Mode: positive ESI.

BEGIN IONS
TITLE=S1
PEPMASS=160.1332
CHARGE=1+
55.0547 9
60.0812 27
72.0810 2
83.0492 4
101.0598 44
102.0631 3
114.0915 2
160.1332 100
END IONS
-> Composition C8H18NO2+; not identified further. tR 0.3 min.

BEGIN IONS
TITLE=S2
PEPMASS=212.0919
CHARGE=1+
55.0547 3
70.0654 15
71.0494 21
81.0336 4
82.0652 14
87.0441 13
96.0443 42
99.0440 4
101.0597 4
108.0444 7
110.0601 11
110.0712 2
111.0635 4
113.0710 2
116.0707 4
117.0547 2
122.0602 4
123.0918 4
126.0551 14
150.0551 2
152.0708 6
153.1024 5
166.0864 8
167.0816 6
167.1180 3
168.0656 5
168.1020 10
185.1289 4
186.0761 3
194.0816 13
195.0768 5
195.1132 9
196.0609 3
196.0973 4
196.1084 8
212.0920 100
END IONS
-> Composition C10H14NO4+; not identified further. tR 0.3 min.

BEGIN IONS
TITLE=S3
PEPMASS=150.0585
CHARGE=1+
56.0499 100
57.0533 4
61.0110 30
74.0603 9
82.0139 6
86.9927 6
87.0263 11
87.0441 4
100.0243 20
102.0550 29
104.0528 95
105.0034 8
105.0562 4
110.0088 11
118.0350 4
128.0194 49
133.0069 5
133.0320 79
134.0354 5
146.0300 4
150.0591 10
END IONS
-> Formula C5H11NO2S, ion [M+H]+. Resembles Methionine (CSCCC(N)C(=O)O) but not peak for peak; possibly an isomer. Belongs to Carboxylic acids and derivatives. tR 0.3 min.

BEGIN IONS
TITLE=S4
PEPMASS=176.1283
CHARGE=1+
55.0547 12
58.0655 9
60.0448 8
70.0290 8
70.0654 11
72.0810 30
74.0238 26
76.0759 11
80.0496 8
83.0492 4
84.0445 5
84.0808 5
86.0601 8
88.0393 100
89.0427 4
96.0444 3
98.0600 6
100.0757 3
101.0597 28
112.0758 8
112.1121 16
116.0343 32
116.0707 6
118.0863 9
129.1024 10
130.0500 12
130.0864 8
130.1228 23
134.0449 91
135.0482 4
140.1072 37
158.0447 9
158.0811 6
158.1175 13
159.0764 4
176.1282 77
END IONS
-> Likely formula C8H17NO3 ([M+H]+, ion C8H18NO3+). tR 0.3 min.

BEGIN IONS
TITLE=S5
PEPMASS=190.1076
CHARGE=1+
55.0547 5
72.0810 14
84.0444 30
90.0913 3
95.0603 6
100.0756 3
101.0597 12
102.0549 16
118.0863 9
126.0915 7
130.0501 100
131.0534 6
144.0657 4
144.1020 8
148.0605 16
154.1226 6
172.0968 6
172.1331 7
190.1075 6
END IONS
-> Composition C8H16NO4+; not identified further. Likely class: Carboxylic acids and derivatives. tR 0.3 min.

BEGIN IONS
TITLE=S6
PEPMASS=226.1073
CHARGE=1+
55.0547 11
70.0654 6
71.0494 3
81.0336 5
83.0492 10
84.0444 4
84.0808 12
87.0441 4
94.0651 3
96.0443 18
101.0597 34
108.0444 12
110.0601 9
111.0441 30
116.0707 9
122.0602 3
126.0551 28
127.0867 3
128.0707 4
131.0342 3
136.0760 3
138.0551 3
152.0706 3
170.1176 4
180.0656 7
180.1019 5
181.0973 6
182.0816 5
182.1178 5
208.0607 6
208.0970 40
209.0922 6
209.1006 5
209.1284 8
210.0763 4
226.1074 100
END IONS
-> Likely formula C11H15NO4 ([M+H]+, ion C11H16NO4+). tR 0.4 min.

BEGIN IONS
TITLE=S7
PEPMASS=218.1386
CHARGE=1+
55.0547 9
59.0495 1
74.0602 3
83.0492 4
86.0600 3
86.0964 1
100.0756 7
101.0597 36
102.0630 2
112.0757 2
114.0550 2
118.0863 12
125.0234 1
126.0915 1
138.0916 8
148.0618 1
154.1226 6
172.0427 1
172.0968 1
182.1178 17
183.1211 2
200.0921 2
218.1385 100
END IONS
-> Composition C10H20NO4+; not identified further. tR 0.4 min.

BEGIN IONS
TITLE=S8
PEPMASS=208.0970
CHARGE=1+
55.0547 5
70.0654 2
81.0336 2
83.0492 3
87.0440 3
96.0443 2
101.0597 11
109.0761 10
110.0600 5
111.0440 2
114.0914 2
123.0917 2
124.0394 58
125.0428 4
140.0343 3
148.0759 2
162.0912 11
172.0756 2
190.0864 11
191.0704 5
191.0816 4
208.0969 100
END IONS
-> Composition C11H14NO3+; not identified further. tR 0.4 min.

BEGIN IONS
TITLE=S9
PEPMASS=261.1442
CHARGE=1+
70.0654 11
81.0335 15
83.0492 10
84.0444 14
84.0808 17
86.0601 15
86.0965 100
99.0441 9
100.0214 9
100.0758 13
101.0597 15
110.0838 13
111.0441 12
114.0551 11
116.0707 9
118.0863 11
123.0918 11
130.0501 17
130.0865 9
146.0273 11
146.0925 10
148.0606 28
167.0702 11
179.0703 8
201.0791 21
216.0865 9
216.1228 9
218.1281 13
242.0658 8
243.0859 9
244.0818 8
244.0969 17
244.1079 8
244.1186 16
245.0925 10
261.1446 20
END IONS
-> Likely formula C11H20N2O5 ([M+H]+, ion C11H21N2O5+). Likely class: Carboxylic acids and derivatives. tR 0.4 min.
Ranked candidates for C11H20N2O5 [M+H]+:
Leu-Glu, CC(C)CC(N)C(=O)NC(CCC(=O)O)C(=O)O: 8%
Isoleucylglutamate, CCC(C)C(N)C(=O)NC(CCC(=O)O)C(=O)O: 4%
something else: 88%

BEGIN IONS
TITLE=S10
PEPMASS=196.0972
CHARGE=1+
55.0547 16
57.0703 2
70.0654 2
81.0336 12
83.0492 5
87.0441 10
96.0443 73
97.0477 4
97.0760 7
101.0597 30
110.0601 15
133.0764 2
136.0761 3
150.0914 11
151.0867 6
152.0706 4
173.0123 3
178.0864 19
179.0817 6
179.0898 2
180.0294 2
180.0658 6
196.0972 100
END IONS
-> Likely formula C10H13NO3 ([M+H]+, ion C10H14NO3+). tR 0.5 min.

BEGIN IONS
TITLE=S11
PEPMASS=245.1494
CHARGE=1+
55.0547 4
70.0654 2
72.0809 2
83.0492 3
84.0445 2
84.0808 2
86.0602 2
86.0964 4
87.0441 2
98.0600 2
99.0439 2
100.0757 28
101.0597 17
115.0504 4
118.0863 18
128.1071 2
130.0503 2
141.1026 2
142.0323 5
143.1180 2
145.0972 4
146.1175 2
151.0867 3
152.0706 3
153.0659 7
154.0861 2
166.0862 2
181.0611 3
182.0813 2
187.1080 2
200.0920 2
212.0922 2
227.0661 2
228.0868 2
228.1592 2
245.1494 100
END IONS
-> Composition C11H21N2O4+; not identified further. Likely class: Carboxylic acids and derivatives. tR 0.5 min.

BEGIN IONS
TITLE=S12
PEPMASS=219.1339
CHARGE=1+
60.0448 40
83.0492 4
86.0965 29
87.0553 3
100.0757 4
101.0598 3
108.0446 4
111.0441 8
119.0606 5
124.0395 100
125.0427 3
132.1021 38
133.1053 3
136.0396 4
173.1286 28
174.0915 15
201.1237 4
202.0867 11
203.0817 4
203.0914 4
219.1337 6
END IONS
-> Likely formula C9H18N2O4 ([M+H]+, ion C9H19N2O4+). Likely class: Carboxylic acids and derivatives. tR 0.5 min.
Ranked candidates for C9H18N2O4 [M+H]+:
Serylleucine, CC(C)CC(NC(=O)C(N)CO)C(=O)O: 35%
Ser-Ile, CCC(C)C(NC(=O)C(N)CO)C(=O)O: 24%
something else: 41%

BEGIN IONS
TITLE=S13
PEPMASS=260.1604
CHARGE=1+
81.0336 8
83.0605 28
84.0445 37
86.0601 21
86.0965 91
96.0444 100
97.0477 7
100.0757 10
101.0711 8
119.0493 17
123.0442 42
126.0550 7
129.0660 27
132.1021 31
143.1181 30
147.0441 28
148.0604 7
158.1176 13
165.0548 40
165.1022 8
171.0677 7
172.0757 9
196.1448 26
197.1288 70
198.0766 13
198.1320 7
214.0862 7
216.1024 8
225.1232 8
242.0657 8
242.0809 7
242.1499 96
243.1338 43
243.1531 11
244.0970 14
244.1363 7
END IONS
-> Likely formula C11H21N3O4 ([M+H]+, ion C11H22N3O4+). Likely class: Carboxylic acids and derivatives. tR 0.5 min.
Ranked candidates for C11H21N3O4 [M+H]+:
Gln-Ile, CCC(C)C(NC(=O)C(N)CCC(N)=O)C(=O)O: 7%
Gln-Leu, CC(C)CC(NC(=O)C(N)CCC(N)=O)C(=O)O: 6%
something else: 87%

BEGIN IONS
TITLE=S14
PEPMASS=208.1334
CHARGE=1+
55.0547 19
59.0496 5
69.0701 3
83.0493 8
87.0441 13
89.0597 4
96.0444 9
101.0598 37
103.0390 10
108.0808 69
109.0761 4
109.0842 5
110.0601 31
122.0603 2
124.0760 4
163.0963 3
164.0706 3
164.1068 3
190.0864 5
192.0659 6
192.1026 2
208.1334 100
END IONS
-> Composition C12H18NO2+; not identified further. tR 0.6 min.

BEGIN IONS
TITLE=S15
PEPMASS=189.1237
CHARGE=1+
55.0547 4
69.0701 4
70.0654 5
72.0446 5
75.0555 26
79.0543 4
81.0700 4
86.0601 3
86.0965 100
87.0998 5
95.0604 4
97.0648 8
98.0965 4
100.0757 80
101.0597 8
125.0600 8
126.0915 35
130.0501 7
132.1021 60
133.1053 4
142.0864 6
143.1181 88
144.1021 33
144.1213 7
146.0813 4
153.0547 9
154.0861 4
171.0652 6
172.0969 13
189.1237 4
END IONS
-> Composition C8H17N2O3+; not identified further. Likely class: Carboxylic acids and derivatives. tR 0.6 min.

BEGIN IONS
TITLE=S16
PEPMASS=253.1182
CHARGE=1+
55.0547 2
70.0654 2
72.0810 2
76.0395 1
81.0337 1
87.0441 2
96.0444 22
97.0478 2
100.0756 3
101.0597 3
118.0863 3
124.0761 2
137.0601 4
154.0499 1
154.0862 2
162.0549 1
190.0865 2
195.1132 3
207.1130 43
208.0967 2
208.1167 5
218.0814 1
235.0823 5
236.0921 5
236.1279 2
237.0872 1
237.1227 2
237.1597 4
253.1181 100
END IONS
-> Composition C12H17N2O4+; not identified further. tR 0.6 min.

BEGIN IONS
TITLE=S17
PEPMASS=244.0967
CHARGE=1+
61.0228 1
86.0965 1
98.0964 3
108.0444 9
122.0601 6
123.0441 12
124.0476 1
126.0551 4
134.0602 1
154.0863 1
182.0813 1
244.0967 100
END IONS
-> Likely formula C14H13NO3 ([M+H]+, ion C14H14NO3+). tR 0.7 min.

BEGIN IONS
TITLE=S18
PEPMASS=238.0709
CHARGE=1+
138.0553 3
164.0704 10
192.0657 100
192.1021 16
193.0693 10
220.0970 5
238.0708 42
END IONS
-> Composition C11H12NO5+; not identified further. tR 0.7 min.

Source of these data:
Species: Homo sapiens
MS platform: Q Exactive
Preparation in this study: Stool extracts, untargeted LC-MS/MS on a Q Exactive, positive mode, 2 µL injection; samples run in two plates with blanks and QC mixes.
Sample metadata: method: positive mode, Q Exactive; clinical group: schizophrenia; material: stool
Dataset: Schizophrenia and aging study
Repository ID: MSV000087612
